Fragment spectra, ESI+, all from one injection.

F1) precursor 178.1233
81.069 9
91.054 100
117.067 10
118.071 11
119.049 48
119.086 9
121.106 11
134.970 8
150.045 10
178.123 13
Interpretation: Composition C11H16NO+; not identified further. Elutes at 0.3 min.
Annotated peaks: 81.069 C6H9+ (loss of C5H7NO); 91.054 C7H7+ (loss of C4H9NO); 119.049 C8H7O+ (loss of C3H9N); 119.086 C9H11+ (loss of C2H5NO); 178.123 C11H16NO+ (precursor)

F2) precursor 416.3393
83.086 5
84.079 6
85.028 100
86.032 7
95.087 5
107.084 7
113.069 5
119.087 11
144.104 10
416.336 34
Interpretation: Level 3: CAR 16:0;O | C23H45NO5 | [M+H]+. Elutes at 0.4 min.
Annotated peaks: 83.086 C6H11+; 84.079 C5H10N+; 85.028 C4H5O2+; 95.087 C7H11+; 119.087 C9H11+; 144.104 C7H14NO2+; 416.336 C23H46NO5+ (precursor)

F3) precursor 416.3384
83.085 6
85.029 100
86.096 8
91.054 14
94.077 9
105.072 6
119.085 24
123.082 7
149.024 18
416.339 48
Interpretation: [M+H]+ of CAR 16:0;O, C23H45NO5 (rule-based lipid annotation). Only the carbons, unsaturation and extra oxygens of the chain are known. Elutes at 0.4 min.
Annotated peaks: 83.085 C6H11+; 85.029 C4H5O2+; 86.096 C5H12N+; 91.054 C7H7+; 105.072 C8H9+; 119.085 C9H11+; 123.082 C8H11O+; 416.339 C23H46NO5+ (precursor)

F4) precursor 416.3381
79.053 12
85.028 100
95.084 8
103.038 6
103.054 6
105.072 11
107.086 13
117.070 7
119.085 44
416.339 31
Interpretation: Level 3: CAR 16:0;O | C23H45NO5 | [M+H]+. Elutes at 0.4 min.
Annotated peaks: 79.053 C6H7+; 85.028 C4H5O2+; 95.084 C7H11+; 103.038 C4H7O3+; 103.054 C8H7+; 107.086 C8H11+; 117.070 C9H9+; 119.085 C9H11+; 416.339 C23H46NO5+ (precursor)

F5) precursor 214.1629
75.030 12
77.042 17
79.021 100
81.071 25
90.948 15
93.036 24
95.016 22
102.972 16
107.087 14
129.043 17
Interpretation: Unknown. Elutes at 0.5 min.

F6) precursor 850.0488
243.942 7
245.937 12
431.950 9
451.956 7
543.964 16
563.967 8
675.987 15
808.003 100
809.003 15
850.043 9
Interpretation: Unknown. Elutes at 0.8 min.

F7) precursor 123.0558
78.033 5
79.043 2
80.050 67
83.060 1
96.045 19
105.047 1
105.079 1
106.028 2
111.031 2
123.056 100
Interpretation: Best structure, with high confidence: Nicotinamide, NC(=O)c1cccnc1 (C6H6N2O, [M+H]+). Class: Pyridines and derivatives. Elutes at 1.0 min.
Ranked candidates for C6H6N2O [M+H]+: Nicotinamide, NC(=O)c1cccnc1: 0.91; not listed: 0.09
Annotated peaks: 78.033 C5H4N+ (loss of CH3NO); 80.050 C5H6N+ (loss of HNCO); 96.045 C5H6NO+ (loss of HCN); 123.056 C6H7N2O+ (precursor)

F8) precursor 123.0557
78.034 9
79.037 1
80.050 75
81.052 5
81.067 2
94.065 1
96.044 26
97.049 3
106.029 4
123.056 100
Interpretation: Best structure, with high confidence: Nicotinamide, NC(=O)c1cccnc1 (C6H6N2O, [M+H]+). Elutes at 1.1 min.
Ranked candidates for C6H6N2O [M+H]+: Nicotinamide, NC(=O)c1cccnc1: 0.91; not listed: 0.09
Annotated peaks: 78.034 C5H4N+ (loss of CH3NO); 80.050 C5H6N+ (loss of HNCO); 96.044 C5H6NO+ (loss of HCN); 106.029 C6H4NO+ (loss of NH3); 123.056 C6H7N2O+ (precursor)

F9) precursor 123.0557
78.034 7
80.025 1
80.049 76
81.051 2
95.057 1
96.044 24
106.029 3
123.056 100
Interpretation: Best structure, with high confidence: Nicotinamide, NC(=O)c1cccnc1 (C6H6N2O, [M+H]+). Class: Pyridines and derivatives. Elutes at 1.1 min.
Ranked candidates for C6H6N2O [M+H]+: Nicotinamide, NC(=O)c1cccnc1: 0.90; not listed: 0.10
Annotated peaks: 78.034 C5H4N+ (loss of CH3NO); 80.049 C5H6N+ (loss of HNCO); 96.044 C5H6NO+ (loss of HCN); 123.056 C6H7N2O+ (precursor)

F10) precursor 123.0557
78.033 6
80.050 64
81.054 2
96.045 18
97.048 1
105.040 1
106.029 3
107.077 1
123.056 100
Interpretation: Best structure, with high confidence: Nicotinamide, NC(=O)c1cccnc1 (C6H6N2O, [M+H]+). Elutes at 1.1 min.
Ranked candidates for C6H6N2O [M+H]+: Nicotinamide, NC(=O)c1cccnc1: 0.90; not listed: 0.10
Annotated peaks: 78.033 C5H4N+ (loss of CH3NO); 80.050 C5H6N+ (loss of HNCO); 96.045 C5H6NO+ (loss of HCN); 123.056 C6H7N2O+ (precursor)

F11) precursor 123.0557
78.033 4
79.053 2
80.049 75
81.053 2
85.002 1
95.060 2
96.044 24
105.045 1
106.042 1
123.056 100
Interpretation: Composition C6H7N2O+; not identified further. Class: Pyridines and derivatives. Elutes at 1.2 min.
Annotated peaks: 78.033 C5H4N+ (loss of CH3NO); 80.049 C5H6N+ (loss of HNCO); 96.044 C5H6NO+ (loss of HCN); 123.056 C6H7N2O+ (precursor)

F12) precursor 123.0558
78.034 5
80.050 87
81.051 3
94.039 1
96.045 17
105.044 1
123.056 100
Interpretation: Best structure, with high confidence: Nicotinamide, NC(=O)c1cccnc1 (C6H6N2O, [M+H]+). Class: Pyridines and derivatives. Elutes at 1.2 min.
Ranked candidates for C6H6N2O [M+H]+: Nicotinamide, NC(=O)c1cccnc1: 0.90; not listed: 0.10
Annotated peaks: 78.034 C5H4N+ (loss of CH3NO); 80.050 C5H6N+ (loss of HNCO); 96.045 C5H6NO+ (loss of HCN); 123.056 C6H7N2O+ (precursor)

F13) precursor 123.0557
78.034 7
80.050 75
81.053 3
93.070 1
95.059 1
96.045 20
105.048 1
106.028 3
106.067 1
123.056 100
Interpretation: Composition C6H7N2O+; not identified further. Class: Pyridines and derivatives. Elutes at 1.4 min.
Annotated peaks: 78.034 C5H4N+ (loss of CH3NO); 80.050 C5H6N+ (loss of HNCO); 96.045 C5H6NO+ (loss of HCN); 123.056 C6H7N2O+ (precursor)

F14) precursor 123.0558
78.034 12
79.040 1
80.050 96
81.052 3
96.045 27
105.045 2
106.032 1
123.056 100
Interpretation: Best structure, with high confidence: Nicotinamide, NC(=O)c1cccnc1 (C6H6N2O, [M+H]+). Class: Pyridines and derivatives. Elutes at 1.7 min.
Ranked candidates for C6H6N2O [M+H]+: Nicotinamide, NC(=O)c1cccnc1: 0.91; not listed: 0.09
Annotated peaks: 78.034 C5H4N+ (loss of CH3NO); 80.050 C5H6N+ (loss of HNCO); 96.045 C5H6NO+ (loss of HCN); 123.056 C6H7N2O+ (precursor)

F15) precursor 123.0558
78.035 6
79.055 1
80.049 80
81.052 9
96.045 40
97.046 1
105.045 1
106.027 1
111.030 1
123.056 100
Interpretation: Best structure, with high confidence: Nicotinamide, NC(=O)c1cccnc1 (C6H6N2O, [M+H]+). Class: Pyridines and derivatives. Elutes at 1.7 min.
Ranked candidates for C6H6N2O [M+H]+: Nicotinamide, NC(=O)c1cccnc1: 0.91; not listed: 0.09
Annotated peaks: 78.035 C5H4N+ (loss of CH3NO); 80.049 C5H6N+ (loss of HNCO); 96.045 C5H6NO+ (loss of HCN); 123.056 C6H7N2O+ (precursor)

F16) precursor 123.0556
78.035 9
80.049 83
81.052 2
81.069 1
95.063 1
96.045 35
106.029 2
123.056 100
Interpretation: Best structure, with high confidence: Nicotinamide, NC(=O)c1cccnc1 (C6H6N2O, [M+H]+). Class: Pyridines and derivatives. Elutes at 1.7 min.
Ranked candidates for C6H6N2O [M+H]+: Nicotinamide, NC(=O)c1cccnc1: 0.90; not listed: 0.10
Annotated peaks: 78.035 C5H4N+ (loss of CH3NO); 80.049 C5H6N+ (loss of HNCO); 96.045 C5H6NO+ (loss of HCN); 123.056 C6H7N2O+ (precursor)

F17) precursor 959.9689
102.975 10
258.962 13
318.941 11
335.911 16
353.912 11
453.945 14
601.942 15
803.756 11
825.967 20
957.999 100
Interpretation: Not annotated. Elutes at 1.9 min.

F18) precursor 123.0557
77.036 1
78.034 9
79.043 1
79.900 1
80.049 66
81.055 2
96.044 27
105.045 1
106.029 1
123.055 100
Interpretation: Best structure, with high confidence: Nicotinamide, NC(=O)c1cccnc1 (C6H6N2O, [M+H]+). Class: Pyridines and derivatives. Elutes at 2.1 min.
Ranked candidates for C6H6N2O [M+H]+: Nicotinamide, NC(=O)c1cccnc1: 0.91; not listed: 0.09
Annotated peaks: 78.034 C5H4N+ (loss of CH3NO); 80.049 C5H6N+ (loss of HNCO); 96.044 C5H6NO+ (loss of HCN); 123.055 C6H7N2O+ (precursor)

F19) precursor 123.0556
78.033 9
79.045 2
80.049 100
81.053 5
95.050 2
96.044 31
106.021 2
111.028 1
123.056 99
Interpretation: Best structure, with high confidence: Nicotinamide, NC(=O)c1cccnc1 (C6H6N2O, [M+H]+). Class: Pyridines and derivatives. Elutes at 2.2 min.
Ranked candidates for C6H6N2O [M+H]+: Nicotinamide, NC(=O)c1cccnc1: 0.90; not listed: 0.10
Annotated peaks: 78.033 C5H4N+ (loss of CH3NO); 80.049 C5H6N+ (loss of HNCO); 96.044 C5H6NO+ (loss of HCN); 123.056 C6H7N2O+ (precursor)

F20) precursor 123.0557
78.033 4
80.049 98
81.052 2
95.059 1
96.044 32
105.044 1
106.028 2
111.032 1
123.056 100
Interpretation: Best structure, with high confidence: Nicotinamide, NC(=O)c1cccnc1 (C6H6N2O, [M+H]+). Elutes at 2.3 min.
Ranked candidates for C6H6N2O [M+H]+: Nicotinamide, NC(=O)c1cccnc1: 0.90; not listed: 0.10
Annotated peaks: 78.033 C5H4N+ (loss of CH3NO); 80.049 C5H6N+ (loss of HNCO); 96.044 C5H6NO+ (loss of HCN); 123.056 C6H7N2O+ (precursor)

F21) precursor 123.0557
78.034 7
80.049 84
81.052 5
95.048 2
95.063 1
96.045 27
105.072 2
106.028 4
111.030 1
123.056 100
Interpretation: Best structure, with high confidence: Nicotinamide, NC(=O)c1cccnc1 (C6H6N2O, [M+H]+). Elutes at 2.3 min.
Ranked candidates for C6H6N2O [M+H]+: Nicotinamide, NC(=O)c1cccnc1: 0.90; not listed: 0.10
Annotated peaks: 78.034 C5H4N+ (loss of CH3NO); 80.049 C5H6N+ (loss of HNCO); 96.045 C5H6NO+ (loss of HCN); 106.028 C6H4NO+ (loss of NH3); 123.056 C6H7N2O+ (precursor)

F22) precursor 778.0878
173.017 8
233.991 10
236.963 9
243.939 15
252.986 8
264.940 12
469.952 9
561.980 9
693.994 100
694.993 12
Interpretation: No confident match or formula. Elutes at 2.3 min.

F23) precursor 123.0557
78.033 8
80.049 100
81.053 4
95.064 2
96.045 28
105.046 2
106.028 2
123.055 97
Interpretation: Best structure, with high confidence: Nicotinamide, NC(=O)c1cccnc1 (C6H6N2O, [M+H]+). Class: Pyridines and derivatives. Elutes at 2.3 min.
Ranked candidates for C6H6N2O [M+H]+: Nicotinamide, NC(=O)c1cccnc1: 0.91; not listed: 0.09
Annotated peaks: 78.033 C5H4N+ (loss of CH3NO); 80.049 C5H6N+ (loss of HNCO); 96.045 C5H6NO+ (loss of HCN); 123.055 C6H7N2O+ (precursor)

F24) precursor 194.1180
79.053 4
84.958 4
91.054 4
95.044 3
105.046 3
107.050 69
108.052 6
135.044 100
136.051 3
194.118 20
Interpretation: Composition C11H16NO2+; not identified further. Elutes at 2.4 min.
Ranked candidates: (4-carboxyphenyl)methyl-trimethylazanium, C[N+](C)(C)Cc1ccc(C(=O)O)cc1 as [M]+: 0.14; 2-phenyl-2-(trimethylazaniumyl)acetate, C[N+](C)(C)C(C(=O)[O-])c1ccccc1 as [M+H]+: 0.03; C[N+](C)(C)CC(=O)c1ccc(O)cc1 as [M]+ (in silico): 0.03; not listed: 0.80
Annotated peaks: 91.054 C7H7+; 107.050 C7H7O+ (loss of C4H9NO); 135.044 C8H7O2+ (loss of C3H9N); 194.118 C11H16NO2+ (precursor)

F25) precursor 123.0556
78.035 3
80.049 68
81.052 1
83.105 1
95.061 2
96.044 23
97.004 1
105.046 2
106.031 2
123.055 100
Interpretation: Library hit: Nicotinamide; C6H6N2O; [M+H]+; N=C(O)c1cccnc1. Ambiguous: Isonicotinamide (NC(=O)c1ccncc1) fits too. Belongs to Organoheterocyclic compounds > Pyridines and derivatives. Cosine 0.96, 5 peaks. Elutes at 2.5 min.
Annotated peaks: 78.035 C5H4N+ (loss of CH3NO); 80.049 C5H6N+ (loss of HNCO); 96.044 C5H6NO+ (loss of HCN); 123.055 C6H7N2O+ (precursor)

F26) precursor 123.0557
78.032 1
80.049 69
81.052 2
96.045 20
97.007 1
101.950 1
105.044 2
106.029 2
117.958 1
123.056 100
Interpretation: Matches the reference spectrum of Nicotinamide. Formula C6H6N2O, ion [M+H]+, structure N=C(O)c1cccnc1. Could also be Isonicotinamide (NC(=O)c1ccncc1). (Pyridines and derivatives). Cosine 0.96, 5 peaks. Elutes at 2.6 min.
Annotated peaks: 80.049 C5H6N+ (loss of HNCO); 96.045 C5H6NO+ (loss of HCN); 106.029 C6H4NO+ (loss of NH3); 123.056 C6H7N2O+ (precursor)

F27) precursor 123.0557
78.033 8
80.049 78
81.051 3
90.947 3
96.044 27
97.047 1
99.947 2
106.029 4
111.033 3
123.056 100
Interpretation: Best structure, with high confidence: Nicotinamide, NC(=O)c1cccnc1 (C6H6N2O, [M+H]+). Class: Pyridines and derivatives. Elutes at 2.6 min.
Ranked candidates for C6H6N2O [M+H]+: Nicotinamide, NC(=O)c1cccnc1: 0.91; not listed: 0.09
Annotated peaks: 78.033 C5H4N+ (loss of CH3NO); 80.049 C5H6N+ (loss of HNCO); 96.044 C5H6NO+ (loss of HCN); 106.029 C6H4NO+ (loss of NH3); 123.056 C6H7N2O+ (precursor)

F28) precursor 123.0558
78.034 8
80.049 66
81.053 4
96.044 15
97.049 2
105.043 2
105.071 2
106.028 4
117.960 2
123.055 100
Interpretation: Best structure, with high confidence: Nicotinamide, NC(=O)c1cccnc1 (C6H6N2O, [M+H]+). Elutes at 2.6 min.
Ranked candidates for C6H6N2O [M+H]+: Nicotinamide, NC(=O)c1cccnc1: 0.91; not listed: 0.09
Annotated peaks: 78.034 C5H4N+ (loss of CH3NO); 80.049 C5H6N+ (loss of HNCO); 96.044 C5H6NO+ (loss of HCN); 106.028 C6H4NO+ (loss of NH3); 123.055 C6H7N2O+ (precursor)

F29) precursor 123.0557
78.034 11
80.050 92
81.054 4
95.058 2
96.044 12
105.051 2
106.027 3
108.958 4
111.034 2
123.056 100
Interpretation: Best structure, with high confidence: Nicotinamide, NC(=O)c1cccnc1 (C6H6N2O, [M+H]+). Class: Pyridines and derivatives. Elutes at 2.6 min.
Ranked candidates for C6H6N2O [M+H]+: Nicotinamide, NC(=O)c1cccnc1: 0.90; not listed: 0.10
Annotated peaks: 78.034 C5H4N+ (loss of CH3NO); 80.050 C5H6N+ (loss of HNCO); 96.044 C5H6NO+ (loss of HCN); 123.056 C6H7N2O+ (precursor)

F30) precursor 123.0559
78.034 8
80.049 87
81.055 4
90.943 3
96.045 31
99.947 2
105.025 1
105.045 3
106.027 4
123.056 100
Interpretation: Best structure, with high confidence: Nicotinamide, NC(=O)c1cccnc1 (C6H6N2O, [M+H]+). Class: Pyridines and derivatives. Elutes at 2.8 min.
Ranked candidates for C6H6N2O [M+H]+: Nicotinamide, NC(=O)c1cccnc1: 0.90; not listed: 0.10
Annotated peaks: 78.034 C5H4N+ (loss of CH3NO); 80.049 C5H6N+ (loss of HNCO); 96.045 C5H6NO+ (loss of HCN); 106.027 C6H4NO+ (loss of NH3); 123.056 C6H7N2O+ (precursor)

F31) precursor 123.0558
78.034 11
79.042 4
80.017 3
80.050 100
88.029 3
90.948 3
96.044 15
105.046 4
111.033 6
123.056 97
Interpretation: Best structure, with high confidence: Nicotinamide, NC(=O)c1cccnc1 (C6H6N2O, [M+H]+). Class: Pyridines and derivatives. Elutes at 2.8 min.
Ranked candidates for C6H6N2O [M+H]+: Nicotinamide, NC(=O)c1cccnc1: 0.90; not listed: 0.10
Annotated peaks: 78.034 C5H4N+ (loss of CH3NO); 80.050 C5H6N+ (loss of HNCO); 96.044 C5H6NO+ (loss of HCN); 123.056 C6H7N2O+ (precursor)

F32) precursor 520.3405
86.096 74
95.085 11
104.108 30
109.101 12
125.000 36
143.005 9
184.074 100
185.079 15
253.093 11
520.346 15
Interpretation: [M+H]+ of LPC 18:2, C26H50NO7P (rule-based lipid annotation). Elutes at 2.9 min.
Annotated peaks: 86.096 C5H12N+; 95.085 C7H11+; 104.108 C5H14NO+; 109.101 C8H13+; 125.000 C2H6O4P+; 520.346 C26H51NO7P+ (precursor)

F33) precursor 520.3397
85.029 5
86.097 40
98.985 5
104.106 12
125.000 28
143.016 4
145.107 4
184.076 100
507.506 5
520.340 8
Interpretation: LPC 18:2, C26H50NO7P, [M+H]+; lysophosphatidylcholine by its class-specific fragments. The chain is known only by its carbons and double bonds. Elutes at 2.9 min.
Annotated peaks: 85.029 C4H5O2+; 86.097 C5H12N+; 98.985 H4O4P+; 104.106 C5H14NO+; 125.000 C2H6O4P+; 184.076 C12H10NO+; 520.340 C26H51NO7P+ (precursor)

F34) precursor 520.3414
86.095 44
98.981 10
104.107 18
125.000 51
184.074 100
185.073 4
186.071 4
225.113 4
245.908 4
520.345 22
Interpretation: LPC 18:2, C26H50NO7P, [M+H]+; lysophosphatidylcholine by its class-specific fragments. Elutes at 2.9 min.
Annotated peaks: 86.095 C5H12N+; 104.107 C5H14NO+; 125.000 C2H6O4P+; 184.074 C5H15NO4P+; 225.113 C12H17O4+; 520.345 C26H51NO7P+ (precursor)

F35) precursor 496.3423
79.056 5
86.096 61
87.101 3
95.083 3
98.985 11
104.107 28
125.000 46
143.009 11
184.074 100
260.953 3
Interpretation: Lipid: LPC 16:0 (C24H50NO7P, [M+H]+). Elutes at 3.0 min.
Annotated peaks: 79.056 C6H7+; 86.096 C5H12N+; 98.985 H4O4P+; 104.107 C5H14NO+; 125.000 C2H6O4P+; 143.009 C2H8O5P+

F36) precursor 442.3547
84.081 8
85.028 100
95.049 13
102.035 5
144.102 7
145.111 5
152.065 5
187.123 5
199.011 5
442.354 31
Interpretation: [M+H]+ of CAR 18:1;O, C25H47NO5 (rule-based lipid annotation). Only the carbons, unsaturation and extra oxygens of the chain are known. Elutes at 3.0 min.
Annotated peaks: 84.081 C5H10N+; 85.028 C4H5O2+; 95.049 C6H7O+; 102.035 C7H4N+; 144.102 C7H14NO2+; 442.354 C25H48NO5+ (precursor)

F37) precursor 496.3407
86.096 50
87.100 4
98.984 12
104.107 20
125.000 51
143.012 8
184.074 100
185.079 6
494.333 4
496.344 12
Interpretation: Fragments are those of a lysophosphatidylcholine. Mass fits LPC 16:0, C24H50NO7P, as [M+H]+. The spectrum gives chain length, not branching or attachment site. Elutes at 3.0 min.
Annotated peaks: 86.096 C5H12N+; 98.984 H4O4P+; 104.107 C5H14NO+; 125.000 C2H6O4P+; 184.074 C5H15NO4P+; 496.344 C24H51NO7P+ (precursor)

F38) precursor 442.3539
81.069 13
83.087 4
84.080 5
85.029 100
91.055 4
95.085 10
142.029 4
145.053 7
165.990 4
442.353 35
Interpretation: acylcarnitine; CAR 18:1;O; C25H47NO5; [M+H]+. Elutes at 3.0 min.
Annotated peaks: 81.069 C6H9+; 84.080 C5H10N+; 85.029 C4H5O2+; 95.085 C7H11+; 442.353 C25H48NO5+ (precursor)

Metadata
Listed for the study as a whole: Mus musculus, Trypanosoma cruzi
Instrument: maXis
Project: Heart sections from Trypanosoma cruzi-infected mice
